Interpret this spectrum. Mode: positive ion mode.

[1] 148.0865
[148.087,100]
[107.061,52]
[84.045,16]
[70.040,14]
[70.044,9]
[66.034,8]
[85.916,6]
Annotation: The ion is C8H10N3+. Confidence 0.99. RT = 3.9 min.
Peak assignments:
  66.034 C4H4N+ loss of C4H6N2
  107.061 C6H7N2+ loss of C2H3N
  148.087 C8H10N3+ precursor

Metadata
Sample origin: Mus musculus
Mass spectrometer: Q Exactive Plus
This injection: latitude and longitude as deposited: 35.19 N, 97.44 W; extract: methanol-water then dichloromethane-methanol; material: lung tissue; method: C8 reverse phase, positive polarity, ddMS2, Q Exactive Plus; treatment: uninfected control; health: healthy
Dataset: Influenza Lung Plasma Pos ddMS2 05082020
